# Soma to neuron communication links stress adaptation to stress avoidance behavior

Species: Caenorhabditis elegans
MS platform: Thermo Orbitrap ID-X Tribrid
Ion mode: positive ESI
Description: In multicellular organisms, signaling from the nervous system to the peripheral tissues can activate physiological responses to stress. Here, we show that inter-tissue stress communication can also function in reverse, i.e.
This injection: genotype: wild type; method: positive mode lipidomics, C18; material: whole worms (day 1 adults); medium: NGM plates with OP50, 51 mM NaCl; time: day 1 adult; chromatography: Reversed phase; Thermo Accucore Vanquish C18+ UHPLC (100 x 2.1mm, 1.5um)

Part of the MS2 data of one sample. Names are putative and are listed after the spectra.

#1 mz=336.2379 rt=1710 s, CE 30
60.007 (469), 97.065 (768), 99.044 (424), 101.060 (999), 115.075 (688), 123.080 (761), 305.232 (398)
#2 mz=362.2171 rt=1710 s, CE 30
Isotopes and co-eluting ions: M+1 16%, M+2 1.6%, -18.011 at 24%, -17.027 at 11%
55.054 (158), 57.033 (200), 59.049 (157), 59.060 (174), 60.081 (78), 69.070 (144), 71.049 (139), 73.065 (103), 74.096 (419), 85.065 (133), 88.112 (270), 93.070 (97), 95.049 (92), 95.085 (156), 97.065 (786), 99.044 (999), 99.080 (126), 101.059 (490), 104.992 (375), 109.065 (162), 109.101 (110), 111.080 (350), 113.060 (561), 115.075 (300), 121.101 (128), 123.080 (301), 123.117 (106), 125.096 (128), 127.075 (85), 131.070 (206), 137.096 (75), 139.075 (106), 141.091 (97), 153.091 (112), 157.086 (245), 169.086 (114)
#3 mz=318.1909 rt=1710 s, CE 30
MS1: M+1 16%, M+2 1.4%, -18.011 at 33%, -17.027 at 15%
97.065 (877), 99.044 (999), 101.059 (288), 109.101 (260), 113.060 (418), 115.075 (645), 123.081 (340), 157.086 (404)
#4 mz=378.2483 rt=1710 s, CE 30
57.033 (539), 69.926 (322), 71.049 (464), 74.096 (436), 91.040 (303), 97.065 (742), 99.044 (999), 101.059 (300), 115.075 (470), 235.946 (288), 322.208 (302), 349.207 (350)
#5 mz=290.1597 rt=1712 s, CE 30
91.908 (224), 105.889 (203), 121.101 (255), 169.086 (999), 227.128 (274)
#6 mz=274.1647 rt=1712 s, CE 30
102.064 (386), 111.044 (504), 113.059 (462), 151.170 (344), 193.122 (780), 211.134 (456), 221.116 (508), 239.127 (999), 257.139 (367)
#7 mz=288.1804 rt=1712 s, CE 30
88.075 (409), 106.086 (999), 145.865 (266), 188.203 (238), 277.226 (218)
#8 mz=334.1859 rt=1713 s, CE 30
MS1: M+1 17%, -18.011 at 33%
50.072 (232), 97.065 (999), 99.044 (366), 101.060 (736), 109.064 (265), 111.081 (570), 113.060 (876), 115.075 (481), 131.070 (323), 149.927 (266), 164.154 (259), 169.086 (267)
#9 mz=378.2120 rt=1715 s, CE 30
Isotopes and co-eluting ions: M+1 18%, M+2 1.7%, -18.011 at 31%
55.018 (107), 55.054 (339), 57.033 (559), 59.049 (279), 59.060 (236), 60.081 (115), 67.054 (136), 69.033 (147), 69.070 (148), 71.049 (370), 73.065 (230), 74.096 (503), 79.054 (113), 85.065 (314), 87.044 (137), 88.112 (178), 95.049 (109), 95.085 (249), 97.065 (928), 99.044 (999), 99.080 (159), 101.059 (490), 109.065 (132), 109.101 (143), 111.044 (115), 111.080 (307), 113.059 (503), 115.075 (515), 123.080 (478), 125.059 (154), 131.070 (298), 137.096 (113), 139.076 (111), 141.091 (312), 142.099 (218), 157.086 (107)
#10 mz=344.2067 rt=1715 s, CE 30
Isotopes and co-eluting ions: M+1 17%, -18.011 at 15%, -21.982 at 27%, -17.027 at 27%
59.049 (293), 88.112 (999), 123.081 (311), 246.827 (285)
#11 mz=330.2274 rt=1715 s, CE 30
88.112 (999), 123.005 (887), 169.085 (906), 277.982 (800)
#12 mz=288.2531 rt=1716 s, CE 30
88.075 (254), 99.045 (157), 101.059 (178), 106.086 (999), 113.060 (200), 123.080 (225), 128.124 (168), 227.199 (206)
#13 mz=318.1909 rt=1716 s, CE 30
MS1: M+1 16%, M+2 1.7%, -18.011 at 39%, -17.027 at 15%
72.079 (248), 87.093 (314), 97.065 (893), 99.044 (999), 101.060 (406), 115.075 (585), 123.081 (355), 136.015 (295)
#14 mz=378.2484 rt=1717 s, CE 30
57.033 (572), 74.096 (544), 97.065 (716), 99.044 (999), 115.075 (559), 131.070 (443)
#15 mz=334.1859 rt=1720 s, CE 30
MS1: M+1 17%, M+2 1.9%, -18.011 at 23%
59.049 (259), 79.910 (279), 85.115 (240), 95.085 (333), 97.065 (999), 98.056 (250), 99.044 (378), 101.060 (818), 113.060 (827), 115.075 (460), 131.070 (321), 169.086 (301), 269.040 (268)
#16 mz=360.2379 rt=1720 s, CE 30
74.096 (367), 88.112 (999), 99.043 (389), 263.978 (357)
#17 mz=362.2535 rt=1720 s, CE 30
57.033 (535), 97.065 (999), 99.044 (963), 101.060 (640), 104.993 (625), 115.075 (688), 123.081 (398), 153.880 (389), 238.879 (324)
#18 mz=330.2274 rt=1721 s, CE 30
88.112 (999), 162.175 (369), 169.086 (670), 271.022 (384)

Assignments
1 (336.2379): Ion formula C16H34NO6+; adduct and structure open.
Peak formulas, by exact mass: m/z 97.065 C6H9O+ | m/z 99.044 C5H7O2+ | m/z 101.060 C5H9O2+ | m/z 115.075 C6H11O2+ | m/z 123.080 C8H11O+
2 (362.2171): Ion formula C17H32NO7+; adduct and structure open.
Peak formulas, by exact mass: m/z 55.054 C4H7+ | m/z 57.033 C3H5O+ | m/z 59.049 C3H7O+ | m/z 69.070 C5H9+ | m/z 71.049 C4H7O+ | m/z 73.065 C4H9O+ | m/z 85.065 C5H9O+ | m/z 93.070 C7H9+ | m/z 95.049 C6H7O+ | m/z 95.085 C7H11+ | m/z 97.065 C6H9O+ | m/z 99.044 C5H7O2+ | m/z 99.080 C6H11O+ | m/z 101.059 C5H9O2+ | m/z 109.065 C7H9O+ | m/z 109.101 C8H13+ | m/z 111.080 C7H11O+ | m/z 113.060 C6H9O2+ | m/z 115.075 C6H11O2+ | m/z 121.101 C9H13+ | m/z 123.080 C8H11O+ | m/z 123.117 C9H15+ | m/z 125.096 C8H13O+ | m/z 127.075 C7H11O2+ | m/z 131.070 C6H11O3+ | m/z 137.096 C9H13O+ | m/z 139.075 C8H11O2+ | m/z 141.091 C8H13O2+ | m/z 153.091 C9H13O2+ | m/z 157.086 C8H13O3+ | m/z 169.086 C9H13O3+
3 (318.1909): Best ion formula, uncertain: C15H28NO6+.
Peak formulas, by exact mass: m/z 97.065 C6H9O+ | m/z 99.044 C5H7O2+ | m/z 101.059 C5H9O2+ | m/z 109.101 C8H13+ | m/z 113.060 C6H9O2+ | m/z 115.075 C6H11O2+ | m/z 157.086 C8H13O3+
4 (378.2483): Ion formula C18H36NO7+; adduct and structure open.
Peak formulas, by exact mass: m/z 57.033 C3H5O+ | m/z 71.049 C4H7O+ | m/z 91.040 C3H7O3+ | m/z 97.065 C6H9O+ | m/z 99.044 C5H7O2+ | m/z 101.059 C5H9O2+ | m/z 115.075 C6H11O2+
5 (290.1597): Ion formula C13H24NO6+; adduct and structure open.
Peak formulas, by exact mass: m/z 121.101 C9H13+ | m/z 169.086 C9H13O3+ | m/z 227.128 C12H19O4+ (loss of CH5NO2)
Ranked candidates for C13H23NO6 [M+H]+: 18% diethyl 2-[(2S)-4-methyl-1-nitropentan-2-yl]propanedioate, CCOC(=O)C(C(=O)OCC)C(CC(C)C)C[N+](=O)[O-] | 82% other
6 (274.1647): C13H24NO5+; most likely C13H20O5 as [M+NH4]+. No structure assigned.
Peak formulas, by exact mass: m/z 111.044 C6H7O2+ | m/z 113.059 C6H9O2+ | m/z 193.122 C12H17O2+ (loss of CH7NO3) | m/z 221.116 C13H17O3+ (loss of 2 H2O + NH3) | m/z 239.127 C13H19O4+ (loss of H2O + NH3)
7 (288.1804): Ion formula C14H26NO5+; adduct and structure open.
Peak formulas, by exact mass: m/z 88.075 C4H10NO+ | m/z 106.086 C4H12NO2+
8 (334.1859): Ion formula C15H28NO7+; adduct and structure open.
Peak formulas, by exact mass: m/z 97.065 C6H9O+ | m/z 99.044 C5H7O2+ | m/z 101.060 C5H9O2+ | m/z 109.064 C7H9O+ | m/z 111.081 C7H11O+ | m/z 113.060 C6H9O2+ | m/z 115.075 C6H11O2+ | m/z 131.070 C6H11O3+ | m/z 169.086 C9H13O3+
9 (378.2120): Best ion formula, uncertain: C17H32NO8+.
Peak formulas, by exact mass: m/z 55.018 C3H3O+ | m/z 55.054 C4H7+ | m/z 57.033 C3H5O+ | m/z 59.049 C3H7O+ | m/z 67.054 C5H7+ | m/z 69.033 C4H5O+ | m/z 69.070 C5H9+ | m/z 71.049 C4H7O+ | m/z 73.065 C4H9O+ | m/z 79.054 C6H7+ | m/z 85.065 C5H9O+ | m/z 87.044 C4H7O2+ | m/z 95.049 C6H7O+ | m/z 95.085 C7H11+ | m/z 97.065 C6H9O+ | m/z 99.044 C5H7O2+ | m/z 99.080 C6H11O+ | m/z 101.059 C5H9O2+ | m/z 109.065 C7H9O+ | m/z 109.101 C8H13+ | m/z 111.044 C6H7O2+ | m/z 111.080 C7H11O+ | m/z 113.059 C6H9O2+ | m/z 115.075 C6H11O2+ | m/z 123.080 C8H11O+ | m/z 125.059 C7H9O2+ | m/z 131.070 C6H11O3+ | m/z 137.096 C9H13O+ | m/z 139.076 C8H11O2+ | m/z 141.091 C8H13O2+ | m/z 157.086 C8H13O3+
10 (344.2067): Ion formula C17H30NO6+; adduct and structure open.
Peak formulas, by exact mass: m/z 59.049 C3H7O+ | m/z 88.112 C5H14N+ | m/z 123.081 C8H11O+
11 (330.2274): Ion formula C17H32NO5+; adduct and structure open.
Peak formulas, by exact mass: m/z 88.112 C5H14N+ | m/z 169.085 C9H13O3+
12 (288.2531): Lauryl diethanolamide, CCCCCCCCCCCC(=O)N(CCO)CCO or a close isomer (C16H33NO3, [M+H]+). Class: Fatty Acyls.
Peak formulas, by exact mass: m/z 88.075 C4H10NO+ | m/z 99.045 C5H7O2+ | m/z 101.059 C5H9O2+ | m/z 106.086 C4H12NO2+ | m/z 113.060 C6H9O2+ | m/z 123.080 C8H11O+ | m/z 227.199 C14H27O2+ (loss of C2H7NO)
Ranked candidates for C16H33NO3 [M+H]+: 15% Lauryl diethanolamide, CCCCCCCCCCCC(=O)N(CCO)CCO | 85% other
13 (318.1909): Best ion formula, uncertain: C15H28NO6+.
Peak formulas, by exact mass: m/z 97.065 C6H9O+ | m/z 99.044 C5H7O2+ | m/z 101.060 C5H9O2+ | m/z 115.075 C6H11O2+ | m/z 123.081 C8H11O+ | m/z 136.015 C7H4O3+•
14 (378.2484): Ion formula C18H36NO7+; adduct and structure open.
Peak formulas, by exact mass: m/z 57.033 C3H5O+ | m/z 97.065 C6H9O+ | m/z 99.044 C5H7O2+ | m/z 115.075 C6H11O2+ | m/z 131.070 C6H11O3+
15 (334.1859): Ion formula C15H28NO7+; adduct and structure open.
Peak formulas, by exact mass: m/z 59.049 C3H7O+ | m/z 95.085 C7H11+ | m/z 97.065 C6H9O+ | m/z 99.044 C5H7O2+ | m/z 101.060 C5H9O2+ | m/z 113.060 C6H9O2+ | m/z 115.075 C6H11O2+ | m/z 131.070 C6H11O3+ | m/z 169.086 C9H13O3+
16 (360.2379): Ion formula C18H34NO6+; adduct and structure open.
Peak formulas, by exact mass: m/z 74.096 C4H12N+ | m/z 88.112 C5H14N+ | m/z 99.043 C5H7O2+
17 (362.2535): Ion formula C18H36NO6+; adduct and structure open.
Peak formulas, by exact mass: m/z 57.033 C3H5O+ | m/z 97.065 C6H9O+ | m/z 99.044 C5H7O2+ | m/z 101.060 C5H9O2+ | m/z 115.075 C6H11O2+ | m/z 123.081 C8H11O+
18 (330.2274): Ion formula C17H32NO5+; adduct and structure open.
Peak formulas, by exact mass: m/z 88.112 C5H14N+ | m/z 169.086 C9H13O3+
